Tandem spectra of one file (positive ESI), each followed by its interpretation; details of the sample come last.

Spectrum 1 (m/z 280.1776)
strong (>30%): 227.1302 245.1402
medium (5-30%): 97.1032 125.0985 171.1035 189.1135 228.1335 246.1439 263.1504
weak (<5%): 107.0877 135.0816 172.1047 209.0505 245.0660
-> Level 3: C12H22O6 | [M+NH4]+ | MG 9:1;O2 or isomer. Compound class: monoacylglycerol. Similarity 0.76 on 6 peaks. RT = 178 s.
Peaks:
m/z 245.1402 C12H21O5+ (loss of H2O + NH3)
m/z 227.1302 C12H19O4+ (loss of 2 H2O + NH3)
m/z 171.1035 C9H15O3+ (loss of C3H11NO3)
m/z 135.0816 C9H11O+ (loss of C3H15NO5)
m/z 125.0985 C8H13O+ (loss of C4H13NO5)
m/z 107.0877 C8H11+ (loss of C4H15NO6)

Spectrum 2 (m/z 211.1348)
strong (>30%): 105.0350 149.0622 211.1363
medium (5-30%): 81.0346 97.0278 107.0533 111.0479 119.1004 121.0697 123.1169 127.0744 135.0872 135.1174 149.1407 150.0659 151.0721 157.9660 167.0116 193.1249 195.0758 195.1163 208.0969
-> Ion formula C12H19O3+; adduct and structure open. (p = 0.94). RT = 267 s.
Peaks:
m/z 211.1363 C12H19O3+ (precursor)
m/z 193.1249 C12H17O2+ (loss of H2O)
m/z 149.0622 C9H9O2+ (loss of C3H10O)
m/z 135.1174 C10H15+ (loss of C2H4O3)
m/z 123.1169 C9H15+ (loss of C3H4O3)
m/z 105.0350 C7H5O+ (loss of C5H14O2)
m/z 97.0278 C5H5O2+ (loss of C7H14O)
m/z 81.0346 C5H5O+ (loss of C7H14O2)

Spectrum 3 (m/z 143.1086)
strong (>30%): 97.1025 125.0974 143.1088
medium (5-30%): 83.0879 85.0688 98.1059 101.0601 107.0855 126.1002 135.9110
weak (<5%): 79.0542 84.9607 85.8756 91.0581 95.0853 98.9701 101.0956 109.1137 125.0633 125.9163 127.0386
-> Ion formula C8H15O2+; adduct and structure open. Class: Lactones. May be an in-source fragment. (p = 1.00). RT = 159 s.
Peaks:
m/z 143.1088 C8H15O2+ (precursor)
m/z 125.0974 C8H13O+ (loss of H2O)
m/z 107.0855 C8H11+ (loss of 2 H2O)
m/z 101.0601 C5H9O2+ (loss of C3H6)
m/z 97.1025 C7H13+ (loss of CH2O2)
m/z 83.0879 C6H11+ (loss of C2H4O2)
m/z 79.0542 C6H7+ (loss of C2H8O2)

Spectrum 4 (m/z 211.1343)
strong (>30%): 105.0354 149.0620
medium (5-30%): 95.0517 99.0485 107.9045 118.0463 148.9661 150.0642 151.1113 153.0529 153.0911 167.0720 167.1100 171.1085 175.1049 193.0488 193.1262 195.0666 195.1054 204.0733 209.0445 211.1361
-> Ion formula C12H19O3+; adduct and structure open. (p = 0.98). RT = 136 s.
Peaks:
m/z 211.1361 C12H19O3+ (precursor)
m/z 195.1054 C11H15O3+ (loss of CH4)
m/z 167.0720 C9H11O3+ (loss of C3H8)
m/z 153.0911 C9H13O2+ (loss of C3H6O)
m/z 151.1113 C10H15O+ (loss of C2H4O2)
m/z 149.0620 C9H9O2+ (loss of C3H10O)
m/z 105.0354 C7H5O+ (loss of C5H14O2)
m/z 95.0517 C6H7O+ (loss of C6H12O2)

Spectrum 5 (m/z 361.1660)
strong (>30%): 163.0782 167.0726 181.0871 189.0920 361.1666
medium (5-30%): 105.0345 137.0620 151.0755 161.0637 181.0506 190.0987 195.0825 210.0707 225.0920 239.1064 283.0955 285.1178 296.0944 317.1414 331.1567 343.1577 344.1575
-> Ion formula C20H25O6+; adduct and structure open. (p = 0.99). RT = 173 s.
Peaks:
m/z 361.1666 C20H25O6+ (precursor)
m/z 343.1577 C20H23O5+ (loss of H2O)
m/z 331.1567 C19H23O5+ (loss of CH2O)
m/z 317.1414 C18H21O5+ (loss of C2H4O)
m/z 239.1064 C16H15O2+ (loss of C4H10O4)
m/z 225.0920 C15H13O2+ (loss of C5H12O4)
m/z 195.0825 C14H11O+ (loss of C6H14O5)
m/z 189.0920 C12H13O2+ (loss of C8H12O4)
m/z 181.0871 C10H13O3+ (loss of C10H12O3)
m/z 181.0506 C9H9O4+ (loss of C11H16O2)
m/z 167.0726 C9H11O3+ (loss of C11H14O3)
m/z 163.0782 C10H11O2+ (loss of C10H14O4)
m/z 151.0755 C9H11O2+
m/z 137.0620 C8H9O2+
m/z 105.0345 C7H5O+

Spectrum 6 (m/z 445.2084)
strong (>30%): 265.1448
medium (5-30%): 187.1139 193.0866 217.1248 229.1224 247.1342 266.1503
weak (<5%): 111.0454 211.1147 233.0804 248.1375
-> [M+H]+ of C21H32O10; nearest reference CC(C=CC1(O)C2(C)COC1(C)CC(OC1OC(CO)C(O)C(O)C1O)C2)=CC(=O)O, or a close isomer. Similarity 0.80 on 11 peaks. RT = 145 s.
Peaks:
m/z 265.1448 C15H21O4+ (loss of C6H12O6)
m/z 247.1342 C15H19O3+ (loss of C6H14O7)
m/z 229.1224 C15H17O2+
m/z 217.1248 C14H17O2+
m/z 211.1147 C15H15O+
m/z 193.0866 C11H13O3+
m/z 187.1139 C13H15O+
m/z 111.0454 C6H7O2+

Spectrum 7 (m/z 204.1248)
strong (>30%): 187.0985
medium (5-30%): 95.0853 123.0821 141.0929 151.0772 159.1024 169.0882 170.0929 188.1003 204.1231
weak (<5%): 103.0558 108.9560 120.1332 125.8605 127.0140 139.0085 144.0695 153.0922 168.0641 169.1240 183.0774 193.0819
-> Ion C9H18NO4+, likely [M+NH4]+ of C9H14O4; structure open. (p = 0.93). RT = 140 s.
Chance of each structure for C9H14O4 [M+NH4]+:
0.12 5-(2-Methylpropyl)tetrahydro-2-oxo-3-furancarboxylic acid, CC(C)CC1CC(C(=O)O)C(=O)O1
0.05 5-Butyltetrahydro-2-oxo-3-furancarboxylic acid, CCCCC1CC(C(=O)O)C(=O)O1
0.03 3-(Carboxymethyl)-2,2-dimethylcyclobutanecarboxylic acid, CC1(C)C(CC(=O)O)CC1C(=O)O
0.03 4-butyl-5-oxooxolane-2-carboxylic acid, CCCCC1CC(C(=O)O)OC1=O
0.77 other
Peaks:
m/z 204.1231 C9H18NO4+ (precursor)
m/z 187.0985 C9H15O4+ (loss of NH3)
m/z 169.0882 C9H13O3+ (loss of H2O + NH3)
m/z 159.1024 C8H15O3+ (loss of CH3NO)
m/z 151.0772 C9H11O2+ (loss of 2 H2O + NH3)
m/z 141.0929 C8H13O2+ (loss of CH5NO2)
m/z 123.0821 C8H11O+ (loss of CH7NO3)
m/z 95.0853 C7H11+ (loss of C2H7NO4)

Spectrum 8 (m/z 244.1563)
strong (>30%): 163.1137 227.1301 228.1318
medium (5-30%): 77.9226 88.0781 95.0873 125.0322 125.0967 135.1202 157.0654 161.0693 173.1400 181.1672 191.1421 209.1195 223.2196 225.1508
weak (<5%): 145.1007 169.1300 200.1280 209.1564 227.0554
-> Ion formula C12H22NO4+; adduct and structure open. (p = 0.92). RT = 220 s.
Peaks:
m/z 227.1301 C12H19O4+ (loss of NH3)
m/z 209.1195 C12H17O3+ (loss of H2O + NH3)
m/z 200.1280 C10H18NO3+ (loss of C2H4O)
m/z 163.1137 C11H15O+ (loss of CH7NO3)
m/z 125.0967 C8H13O+ (loss of C4H9NO3)
m/z 95.0873 C7H11+ (loss of C5H11NO4)
m/z 88.0781 C4H10NO+ (loss of C8H12O3)

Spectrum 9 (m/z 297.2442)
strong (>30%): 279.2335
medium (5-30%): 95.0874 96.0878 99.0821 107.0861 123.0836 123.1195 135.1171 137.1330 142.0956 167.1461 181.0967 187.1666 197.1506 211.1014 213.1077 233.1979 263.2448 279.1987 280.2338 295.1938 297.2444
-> Ion formula C18H33O3+; adduct and structure open. (p = 0.95). RT = 292 s.
Peaks:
m/z 297.2444 C18H33O3+ (precursor)
m/z 279.2335 C18H31O2+ (loss of H2O)
m/z 167.1461 C11H19O+ (loss of C7H14O2)
m/z 137.1330 C10H17+ (loss of C8H16O3)
m/z 135.1171 C10H15+ (loss of C8H18O3)
m/z 123.1195 C9H15+ (loss of C9H18O3)
m/z 107.0861 C8H11+ (loss of C10H22O3)
m/z 99.0821 C6H11O+ (loss of C12H22O2)
m/z 95.0874 C7H11+

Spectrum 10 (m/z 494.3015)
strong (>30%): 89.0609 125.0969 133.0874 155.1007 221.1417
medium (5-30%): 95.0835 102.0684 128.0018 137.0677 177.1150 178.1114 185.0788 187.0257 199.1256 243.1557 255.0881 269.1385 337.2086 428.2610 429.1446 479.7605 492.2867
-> No annotation. RT = 208 s

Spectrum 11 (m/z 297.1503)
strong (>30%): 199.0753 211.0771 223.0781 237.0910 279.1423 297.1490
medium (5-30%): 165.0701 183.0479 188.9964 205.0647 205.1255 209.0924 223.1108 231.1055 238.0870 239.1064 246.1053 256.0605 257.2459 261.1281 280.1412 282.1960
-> Ion formula C19H21O3+; adduct and structure open. (p = 0.91). RT = 167 s.
Peaks:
m/z 297.1490 C19H21O3+ (precursor)
m/z 279.1423 C19H19O2+ (loss of H2O)
m/z 261.1281 C19H17O+ (loss of 2 H2O)
m/z 239.1064 C16H15O2+ (loss of C3H6O)
m/z 237.0910 C16H13O2+ (loss of C3H8O)
m/z 231.1055 C14H15O3+ (loss of C5H6)
m/z 223.0781 C15H11O2+ (loss of C4H10O)
m/z 211.0771 C14H11O2+ (loss of C5H10O)
m/z 205.1255 C13H17O2+ (loss of C6H4O)
m/z 199.0753 C13H11O2+ (loss of C6H10O)
m/z 165.0701 C13H9+ (loss of C6H12O3)

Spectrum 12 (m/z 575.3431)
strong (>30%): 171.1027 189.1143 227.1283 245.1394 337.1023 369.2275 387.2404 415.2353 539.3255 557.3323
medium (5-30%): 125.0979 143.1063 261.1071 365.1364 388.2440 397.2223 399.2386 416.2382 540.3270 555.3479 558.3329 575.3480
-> Ion C29H51O11+, likely [M+H]+ of C29H50O11; structure open. (p = 0.92). RT = 313 s.
Peaks:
m/z 575.3480 C29H51O11+ (precursor)
m/z 557.3323 C29H49O10+ (loss of H2O)
m/z 539.3255 C29H47O9+ (loss of 2 H2O)
m/z 415.2353 C21H35O8+ (loss of C8H16O3)
m/z 399.2386 C21H35O7+ (loss of C8H16O4)
m/z 397.2223 C21H33O7+ (loss of C8H18O4)
m/z 387.2404 C20H35O7+ (loss of C9H16O4)
m/z 369.2275 C20H33O6+
m/z 245.1394 C12H21O5+
m/z 227.1283 C12H19O4+
m/z 189.1143 C9H17O4+
m/z 171.1027 C9H15O3+
m/z 143.1063 C8H15O2+
m/z 125.0979 C8H13O+

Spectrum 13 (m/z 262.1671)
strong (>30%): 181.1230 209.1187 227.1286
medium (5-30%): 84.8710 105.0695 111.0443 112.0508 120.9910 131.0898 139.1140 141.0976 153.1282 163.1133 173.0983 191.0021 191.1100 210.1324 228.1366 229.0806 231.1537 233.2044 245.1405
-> Ion formula C12H24NO5+; adduct and structure open. (p = 0.92). RT = 198 s.
Peaks:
m/z 245.1405 C12H21O5+ (loss of NH3)
m/z 227.1286 C12H19O4+ (loss of H2O + NH3)
m/z 209.1187 C12H17O3+ (loss of 2 H2O + NH3)
m/z 191.1100 C12H15O2+ (loss of H9NO3)
m/z 181.1230 C11H17O2+ (loss of CH7NO3)
m/z 173.0983 C12H13O+ (loss of H11NO4)
m/z 163.1133 C11H15O+ (loss of CH9NO4)
m/z 153.1282 C10H17O+ (loss of C2H7NO4)
m/z 139.1140 C9H15O+ (loss of C3H9NO4)
m/z 111.0443 C6H7O2+ (loss of C6H17NO3)
m/z 105.0695 C8H9+ (loss of C4H15NO5)

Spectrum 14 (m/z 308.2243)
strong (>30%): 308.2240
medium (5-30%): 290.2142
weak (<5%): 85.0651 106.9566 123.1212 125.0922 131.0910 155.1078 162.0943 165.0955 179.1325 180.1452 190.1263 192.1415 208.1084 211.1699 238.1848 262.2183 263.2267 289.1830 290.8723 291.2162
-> Ion C18H30NO3+, likely [M+H]+ of C18H29NO3; structure open. (p = 0.80). RT = 223 s.
Chance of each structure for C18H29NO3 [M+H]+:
0.37 O=C(O)CC1(CN2CC3(CCCCC3)CC2=O)CCCCC1
0.63 other
Peaks:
m/z 308.2240 C18H30NO3+ (precursor)
m/z 290.2142 C18H28NO2+ (loss of H2O)
m/z 262.2183 C17H28NO+ (loss of CH2O2)
m/z 211.1699 C13H23O2+ (loss of C5H7NO)
m/z 192.1415 C12H18NO+ (loss of C6H12O2)
m/z 190.1263 C12H16NO+ (loss of C6H14O2)
m/z 162.0943 C10H12NO+ (loss of C8H18O2)
m/z 155.1078 C9H15O2+ (loss of C9H15NO)
m/z 85.0651 C5H9O+

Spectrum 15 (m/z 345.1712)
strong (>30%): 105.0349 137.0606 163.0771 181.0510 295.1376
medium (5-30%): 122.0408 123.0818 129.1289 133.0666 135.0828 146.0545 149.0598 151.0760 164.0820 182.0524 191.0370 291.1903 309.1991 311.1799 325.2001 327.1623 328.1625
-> Ion formula C20H25O5+; adduct and structure open. (p = 0.99). RT = 179 s.
Peaks:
m/z 327.1623 C20H23O4+ (loss of H2O)
m/z 295.1376 C19H19O3+ (loss of CH6O2)
m/z 191.0370 C10H7O4+ (loss of C10H18O)
m/z 181.0510 C9H9O4+ (loss of C11H16O)
m/z 163.0771 C10H11O2+ (loss of C10H14O3)
m/z 151.0760 C9H11O2+ (loss of C11H14O3)
m/z 149.0598 C9H9O2+ (loss of C11H16O3)
m/z 137.0606 C8H9O2+
m/z 135.0828 C9H11O+
m/z 133.0666 C9H9O+
m/z 129.1289 C8H17O+
m/z 123.0818 C8H11O+
m/z 105.0349 C7H5O+

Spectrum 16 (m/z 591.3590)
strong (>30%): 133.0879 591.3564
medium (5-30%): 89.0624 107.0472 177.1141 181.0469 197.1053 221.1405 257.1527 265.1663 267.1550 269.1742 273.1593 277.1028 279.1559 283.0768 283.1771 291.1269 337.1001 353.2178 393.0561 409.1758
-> No confident match or formula. RT = 175 s

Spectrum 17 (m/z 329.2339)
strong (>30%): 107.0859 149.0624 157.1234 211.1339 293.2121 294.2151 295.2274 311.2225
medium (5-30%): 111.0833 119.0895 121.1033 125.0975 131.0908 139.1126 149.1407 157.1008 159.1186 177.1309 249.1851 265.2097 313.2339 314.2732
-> Best ion formula, uncertain: C18H33O5+. (p = 0.81). RT = 268 s.
Peaks:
m/z 311.2225 C18H31O4+ (loss of H2O)
m/z 293.2121 C18H29O3+ (loss of 2 H2O)
m/z 249.1851 C16H25O2+ (loss of C2H8O3)
m/z 211.1339 C12H19O3+ (loss of C6H14O2)
m/z 159.1186 C12H15+ (loss of C6H18O5)
m/z 157.1234 C9H17O2+ (loss of C9H16O3)
m/z 157.1008 C12H13+ (loss of C6H20O5)
m/z 149.0624 C9H9O2+ (loss of C9H24O3)
m/z 139.1126 C9H15O+ (loss of C9H18O4)
m/z 125.0975 C8H13O+
m/z 121.1033 C9H13+
m/z 107.0859 C8H11+

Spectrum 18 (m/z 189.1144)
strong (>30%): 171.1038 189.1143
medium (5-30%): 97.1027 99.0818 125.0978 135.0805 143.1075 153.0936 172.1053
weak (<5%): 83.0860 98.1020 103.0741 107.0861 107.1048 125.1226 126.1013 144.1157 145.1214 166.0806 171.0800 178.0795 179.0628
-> Ion formula C9H17O4+; adduct and structure open. Class: Fatty Acyls. (p = 1.00). RT = 186 s.
Peaks:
m/z 189.1143 C9H17O4+ (precursor)
m/z 171.1038 C9H15O3+ (loss of H2O)
m/z 153.0936 C9H13O2+ (loss of 2 H2O)
m/z 143.1075 C8H15O2+ (loss of CH2O2)
m/z 135.0805 C9H11O+ (loss of 3 H2O)
m/z 125.0978 C8H13O+ (loss of CH2O2 + H2O)
m/z 107.0861 C8H11+ (loss of CH6O4)
m/z 99.0818 C6H11O+ (loss of C3H6O3)
m/z 97.1027 C7H13+ (loss of C2H4O4)
m/z 83.0860 C6H11+ (loss of C3H6O4)

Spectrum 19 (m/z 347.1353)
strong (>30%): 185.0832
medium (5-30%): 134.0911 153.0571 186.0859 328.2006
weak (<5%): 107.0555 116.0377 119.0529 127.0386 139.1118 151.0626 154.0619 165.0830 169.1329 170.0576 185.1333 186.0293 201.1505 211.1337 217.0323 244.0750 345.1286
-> Ion C15H23O9+, likely [M+H]+ of C15H22O9; structure open. (p = 0.97). RT = 121 s.
Peaks:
m/z 185.0832 C9H13O4+ (loss of C6H10O5)
m/z 153.0571 C8H9O3+ (loss of C7H14O6)

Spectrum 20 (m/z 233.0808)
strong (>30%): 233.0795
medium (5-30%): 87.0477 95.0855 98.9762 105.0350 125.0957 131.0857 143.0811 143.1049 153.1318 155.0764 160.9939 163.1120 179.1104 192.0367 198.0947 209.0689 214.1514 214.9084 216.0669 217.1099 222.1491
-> Unassigned. RT = 165 s

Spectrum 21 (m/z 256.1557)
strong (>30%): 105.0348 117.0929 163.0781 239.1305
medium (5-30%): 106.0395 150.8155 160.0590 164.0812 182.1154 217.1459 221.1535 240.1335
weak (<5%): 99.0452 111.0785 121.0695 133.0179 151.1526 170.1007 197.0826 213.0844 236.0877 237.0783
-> Ion C13H22NO4+, likely [M+NH4]+ of C13H18O4; structure open. Class: Benzene and substituted derivatives. (p = 0.94). RT = 246 s.
Peaks:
m/z 239.1305 C13H19O4+ (loss of NH3)
m/z 217.1459 C11H21O4+ (loss of C2HN)
m/z 197.0826 C10H13O4+ (loss of C3H9N)
m/z 163.0781 C10H11O2+ (loss of C3H11NO2)
m/z 117.0929 C6H13O2+ (loss of C7H9NO2)
m/z 105.0348 C7H5O+ (loss of C6H17NO3)
m/z 99.0452 C5H7O2+ (loss of C8H15NO2)

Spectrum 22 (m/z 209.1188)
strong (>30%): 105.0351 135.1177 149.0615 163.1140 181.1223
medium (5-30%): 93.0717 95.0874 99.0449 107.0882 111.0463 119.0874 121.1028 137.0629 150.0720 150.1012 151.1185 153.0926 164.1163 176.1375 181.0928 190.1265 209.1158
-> Ion formula C12H17O3+; adduct and structure open. (p = 0.98). RT = 220 s.
Peaks:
m/z 181.1223 C11H17O2+ (loss of CO)
m/z 163.1140 C11H15O+ (loss of CH2O2)
m/z 153.0926 C9H13O2+ (loss of C3H4O)
m/z 149.0615 C9H9O2+ (loss of C3H8O)
m/z 135.1177 C10H15+ (loss of C2H2O3)
m/z 121.1028 C9H13+ (loss of C3H4O3)
m/z 119.0874 C9H11+ (loss of C3H6O3)
m/z 111.0463 C6H7O2+ (loss of C6H10O)
m/z 105.0351 C7H5O+ (loss of C5H12O2)
m/z 99.0449 C5H7O2+ (loss of C7H10O)
m/z 95.0874 C7H11+ (loss of C5H6O3)
m/z 93.0717 C7H9+ (loss of C5H8O3)

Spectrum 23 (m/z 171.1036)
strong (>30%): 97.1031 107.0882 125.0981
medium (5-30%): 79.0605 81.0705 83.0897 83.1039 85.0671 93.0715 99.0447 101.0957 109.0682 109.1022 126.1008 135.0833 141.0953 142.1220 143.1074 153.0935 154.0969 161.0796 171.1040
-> Ion formula C9H15O3+; adduct and structure open. May be an in-source fragment. (p = 0.98). RT = 187 s.
Peaks:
m/z 171.1040 C9H15O3+ (precursor)
m/z 153.0935 C9H13O2+ (loss of H2O)
m/z 143.1074 C8H15O2+ (loss of CO)
m/z 135.0833 C9H11O+ (loss of 2 H2O)
m/z 125.0981 C8H13O+ (loss of CH2O2)
m/z 109.1022 C8H13+ (loss of CH2O3)
m/z 107.0882 C8H11+ (loss of CH2O2 + H2O)
m/z 101.0957 C6H13O+ (loss of C3H2O2)
m/z 99.0447 C5H7O2+ (loss of C4H8O)
m/z 97.1031 C7H13+ (loss of C2H2O3)
m/z 93.0715 C7H9+ (loss of C2H6O3)
m/z 85.0671 C5H9O+ (loss of C4H6O2)
m/z 81.0705 C6H9+ (loss of C3H6O3)

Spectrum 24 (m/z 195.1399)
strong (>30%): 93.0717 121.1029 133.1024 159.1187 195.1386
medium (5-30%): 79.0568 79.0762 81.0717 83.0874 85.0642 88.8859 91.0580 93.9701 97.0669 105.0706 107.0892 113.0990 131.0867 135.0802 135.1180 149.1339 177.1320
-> Ion formula C12H19O2+; adduct and structure open. (p = 1.00). RT = 250 s.
Peaks:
m/z 195.1386 C12H19O2+ (precursor)
m/z 159.1187 C12H15+ (loss of 2 H2O)
m/z 149.1339 C11H17+ (loss of CH2O2)
m/z 135.1180 C10H15+ (loss of C2H4O2)
m/z 135.0802 C9H11O+ (loss of C3H8O)
m/z 133.1024 C10H13+ (loss of C2H6O2)
m/z 131.0867 C10H11+ (loss of C2H8O2)
m/z 121.1029 C9H13+ (loss of C3H6O2)
m/z 105.0706 C8H9+ (loss of C4H10O2)
m/z 97.0669 C6H9O+ (loss of C6H10O)
m/z 93.0717 C7H9+ (loss of C5H10O2)
m/z 85.0642 C5H9O+ (loss of C7H10O)
m/z 83.0874 C6H11+ (loss of C6H8O2)
m/z 81.0717 C6H9+ (loss of C6H10O2)

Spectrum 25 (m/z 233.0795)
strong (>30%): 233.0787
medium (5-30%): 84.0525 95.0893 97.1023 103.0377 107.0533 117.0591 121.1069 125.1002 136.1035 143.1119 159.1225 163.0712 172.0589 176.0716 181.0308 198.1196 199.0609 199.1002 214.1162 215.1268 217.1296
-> No annotation. RT = 162 s

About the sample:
Species: Homo sapiens
Mass spectrometer: maXis
Preparation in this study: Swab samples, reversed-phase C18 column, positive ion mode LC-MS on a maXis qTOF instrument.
Method: C18 column, positive mode, maXis
Material: skin swab, head
Title: Surferbiome Morocco
Keywords: surferbiome, americangut
MassIVE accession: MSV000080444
